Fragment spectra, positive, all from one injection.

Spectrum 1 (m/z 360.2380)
283.1900 : 67 C16H27O4+ (C2H7NO2 lost)
223.1695 : 226 C14H23O2+
205.1586 : 96
187.1483 : 124 C14H19+
181.1586 : 87 C12H21O+
177.1642 : 47 C13H21+
164.1515 : 59
163.1481 : 1000 C12H19+
137.0459 : 70
135.1168 : 156 C10H15+
133.1012 : 37
123.1168 : 68 C9H15+
122.1044 : 41
121.1012 : 391
109.1012 : 115 C8H13+
109.0648 : 70 C7H9O+
107.0855 : 447 C8H11+
97.1013 : 40 C7H13+
97.0647 : 80 C6H9O+
95.0855 : 256 C7H11+
93.0699 : 271 C7H9+
83.0856 : 76 C6H11+
81.0700 : 250 C6H9+
79.0543 : 123 C6H7+
69.0702 : 98 C5H9+
67.0546 : 79 C5H7+
57.0703 : 47 C4H9+
55.0546 : 37
ID: Composition C18H34NO6+; not identified further. Eluted at 6.0 min.

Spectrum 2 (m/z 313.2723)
313.2734 : 1000 C19H37O3+ (precursor)
296.2580 : 33
268.0806 : 29
257.2478 : 97 C16H33O2+ (C3H4O lost)
250.2531 : 27
239.2369 : 45 C16H31O+ (C3H6O2 lost)
226.2531 : 96
137.1326 : 34 C10H17+
123.1168 : 86 C9H15+
121.1016 : 26
111.1168 : 30 C8H15+
109.1012 : 203 C8H13+
103.0752 : 54 C5H11O2+
102.9704 : 30
97.1012 : 112 C7H13+
95.0855 : 366 C7H11+
93.0699 : 27
89.0598 : 55
85.1013 : 350 C6H13+
84.9598 : 130
83.0856 : 220 C6H11+
81.0700 : 254 C6H9+
71.0858 : 525 C5H11+
69.0702 : 150 C5H9+
67.0545 : 137 C5H7+
57.0704 : 683 C4H9+
57.0340 : 221 C3H5O+
55.0547 : 74 C4H7+
ID: Composition C19H37O3+; not identified further. Class: Glycerolipids. May be an in-source fragment. Eluted at 6.0 min.

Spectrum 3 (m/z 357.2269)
237.1844 : 51 C15H25O2+
178.1670 : 73
177.1638 : 836 C13H21+
149.1326 : 131 C11H17+
147.1169 : 39
135.1167 : 495 C10H15+
122.1044 : 38
121.1012 : 884
111.1168 : 43 C8H15+
109.1012 : 278 C8H13+
108.0889 : 36
107.0855 : 794 C8H11+
105.0699 : 47 C8H9+
99.0804 : 63 C6H11O+
97.1012 : 80 C7H13+
96.0888 : 37
95.0855 : 1000 C7H11+
93.0699 : 589 C7H9+
91.0542 : 44 C7H7+
85.0648 : 34
83.0856 : 136 C6H11+
81.0700 : 602 C6H9+
79.0544 : 428 C6H7+
69.0702 : 187 C5H9+
69.0338 : 164 C4H5O+
67.0545 : 178 C5H7+
57.0704 : 69 C4H9+
55.0547 : 97 C4H7+
ID: Likely formula C19H32O6 ([M+H]+, ion C19H33O6+). Eluted at 6.1 min.

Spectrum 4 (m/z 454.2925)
314.2763 : 82
313.2731 : 1000 C19H37O3+
257.2475 : 39
123.1167 : 32
109.1012 : 57 C8H13+
97.1012 : 39
95.0855 : 107 C7H11+
85.1013 : 102 C6H13+
83.0856 : 61 C6H11+
81.0700 : 68 C6H9+
71.0858 : 144 C5H11+
69.0702 : 38
57.0704 : 169 C4H9+
57.0340 : 51 C3H5O+
ID: Level 3: LPE 16:0 | C21H44NO7P | [M+H]+. Eluted at 6.1 min.

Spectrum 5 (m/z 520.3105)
456.2134 : 37
433.1933 : 54
415.1824 : 41
383.2422 : 39
323.2217 : 60 C19H31O4+
263.2003 : 158 C17H27O2+
204.1829 : 65
203.1796 : 1000 C15H23+
175.1482 : 77 C13H19+
161.1325 : 191 C12H17+
149.1325 : 44 C11H17+
147.1168 : 311 C11H15+
135.1168 : 109 C10H15+
133.1011 : 249
123.1168 : 52 C9H15+
121.1012 : 252
119.0856 : 202 C9H11+
109.1012 : 148 C8H13+
107.0855 : 203 C8H11+
105.0699 : 135 C8H9+
95.0855 : 241 C7H11+
93.0699 : 137 C7H9+
91.0542 : 81 C7H7+
89.0598 : 66 C4H9O2+
81.0700 : 171 C6H9+
79.0544 : 80 C6H7+
69.0702 : 43 C5H9+
67.0545 : 72 C5H7+
ID: Formula only (level 4): C25H42O10, [M+NH4]+. Eluted at 6.1 min.

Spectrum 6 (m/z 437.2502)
437.2505 : 1000 C22H38NaO7+ (precursor)
378.2336 : 52
377.2300 : 558 C20H34NaO5+ (C2H4O2 lost)
318.2115 : 28
317.2084 : 299 C18H30NaO3+
257.1871 : 47 C16H26NaO+
235.2057 : 28 C16H27O+
217.1951 : 67 C16H25+
199.1691 : 44 C12H23O2+
177.1637 : 58 C13H21+
175.1481 : 36 C13H19+
161.1325 : 51 C12H17+
149.1328 : 23 C11H17+
147.1167 : 46 C11H15+
135.1169 : 95 C10H15+
133.1013 : 50
123.1167 : 48 C9H15+
121.1012 : 82
119.0856 : 36 C9H11+
109.1012 : 88 C8H13+
107.0856 : 57 C8H11+
105.0700 : 33 C8H9+
95.0855 : 129 C7H11+
93.0699 : 67 C7H9+
81.0691 : 95 C6H9+
79.0543 : 24 C6H7+
69.0694 : 21
67.0538 : 39 C5H7+
ID: Likely formula C22H38O7 ([M+Na]+, ion C22H38NaO7+). Eluted at 6.1 min.

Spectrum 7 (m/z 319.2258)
319.2253 : 1000 C20H31O3+ (precursor)
301.2162 : 212 C20H29O2+ (H2O lost)
271.2818 : 106
270.2786 : 282
266.1709 : 208
257.1655 : 136
207.1384 : 148 C13H19O2+
171.1382 : 294 C10H19O2+
163.1483 : 174 C12H19+
163.1118 : 107 C11H15O+
161.1326 : 152 C12H17+
149.1327 : 201 C11H17+
147.1167 : 114 C11H15+
133.1011 : 247
123.1167 : 130 C9H15+
121.1012 : 282
119.0854 : 218 C9H11+
109.1011 : 175 C8H13+
107.0856 : 205 C8H11+
105.0698 : 147 C8H9+
99.0440 : 118 C5H7O2+
95.0855 : 661 C7H11+
93.0698 : 311 C7H9+
81.0700 : 317 C6H9+
69.0702 : 214 C5H9+
67.0545 : 162 C5H7+
60.0448 : 250
57.0704 : 158 C4H9+
ID: Composition C20H31O3+; not identified further. Eluted at 6.1 min.

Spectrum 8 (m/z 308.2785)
152.0999 : 34
151.0965 : 973 C6H15O4+
133.0859 : 163
107.0702 : 56 C4H11O3+
89.0597 : 1000
85.1013 : 194 C6H13+
71.0858 : 203 C5H11+
57.0703 : 179 C4H9+
ID: Likely formula C16H34O4 ([M+NH4]+, ion C16H38NO4+). Class: Organooxygen compounds. Eluted at 6.1 min.
Structure candidates for C16H34O4 [M+NH4]+, most likely first: 2-[2-(2-decoxyethoxy)ethoxy]ethanol, CCCCCCCCCCOCCOCCOCCO: 0.49 | 2-[2-[2-(8-methylnonoxy)ethoxy]ethoxy]ethanol, CC(C)CCCCCCCOCCOCCOCCO: 0.14 | 2-[2-[2-(3-methylnonoxy)ethoxy]ethoxy]ethanol, CCCCCCC(C)CCOCCOCCOCCO: 0.06 | 2-[2-[2-(7-methylnonoxy)ethoxy]ethoxy]ethanol, CCC(C)CCCCCCOCCOCCOCCO: 0.04 | none of these: 0.27

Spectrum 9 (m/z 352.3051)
335.2789 : 82 C18H39O5+ (NH3 lost)
195.1227 : 810 C8H19O5+
177.1121 : 97
151.0965 : 94 C6H15O4+
133.0859 : 501
107.0702 : 82 C4H11O3+
89.0597 : 1000
85.1012 : 175 C6H13+
71.0858 : 172 C5H11+
57.0703 : 144 C4H9+
ID: Likely formula C18H38O5 ([M+NH4]+, ion C18H42NO5+). Class: Organooxygen compounds. Eluted at 6.1 min.
Structure candidates for C18H38O5 [M+NH4]+, most likely first: 2-[2-[2-(2-decoxyethoxy)ethoxy]ethoxy]ethanol, CCCCCCCCCCOCCOCCOCCOCCO: 0.37 | 2-[2-[2-[2-(8-methylnonoxy)ethoxy]ethoxy]ethoxy]ethanol, CC(C)CCCCCCCOCCOCCOCCOCCO: 0.05 | none of these: 0.58

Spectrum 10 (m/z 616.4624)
177.1121 : 135 C8H17O4+
133.0859 : 513
117.0910 : 44 C6H13O2+
89.0597 : 1000 C4H9O2+
87.0441 : 81 C4H7O2+
85.1013 : 172 C6H13+
73.0650 : 41 C4H9O+
71.0858 : 159 C5H11+
57.0703 : 128 C4H9+
ID: Likely formula C30H62O11 ([M+NH4]+, ion C30H66NO11+). Class: Organooxygen compounds. Eluted at 6.2 min.
Structure candidates for C30H62O11 [M+NH4]+, most likely first: CCCCCCCCCCOCCOCCOCCOCCOCCOCCOCCOCCOCCOCCO: 0.46 | none of these: 0.54

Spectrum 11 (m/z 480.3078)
340.2928 : 88
339.2896 : 1000 C21H39O3+
149.1327 : 31
135.1168 : 52 C10H15+
121.1011 : 61
111.1168 : 32
109.1012 : 68 C8H13+
107.0854 : 33
97.1012 : 84 C7H13+
95.0855 : 114 C7H11+
93.0699 : 34
83.0856 : 105 C6H11+
81.0700 : 97 C6H9+
71.0858 : 37
69.0702 : 112 C5H9+
67.0546 : 55 C5H7+
57.0703 : 51 C4H9+
57.0340 : 45 C3H5O+
55.0547 : 42 C4H7+
ID: Lipid: LPE 18:1 (C23H46NO7P, [M+H]+). Eluted at 6.2 min.

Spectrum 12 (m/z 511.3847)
447.3475 : 47
339.2896 : 71
177.1122 : 98 C8H17O4+
133.0860 : 405
117.0909 : 46 C6H13O2+
116.0705 : 38
100.0757 : 39
95.0857 : 35
89.0598 : 1000 C4H9O2+
87.0441 : 53 C4H7O2+
85.1013 : 246 C6H13+
83.0856 : 42 C6H11+
81.0700 : 36
73.0650 : 62 C4H9O+
71.0858 : 261 C5H11+
57.0704 : 240 C4H9+
ID: Likely formula C26H54O9 ([M+H]+, ion C26H55O9+). Class: Organooxygen compounds. Eluted at 6.2 min.
Structure candidates for C26H54O9 [M+H]+, most likely first: CCCCCCCCCCOCCOCCOCCOCCOCCOCCOCCOCCO: 0.43 | none of these: 0.57

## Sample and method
Sample origin: Homo sapiens
Mass spectrometer: Q Exactive
Study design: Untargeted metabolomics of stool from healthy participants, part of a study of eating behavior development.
Method: C18 RP-UHPLC, Q Exactive, positive mode
Extract: ethanol-water (9:1)
Material: stool
Clinical group: healthy
Dataset: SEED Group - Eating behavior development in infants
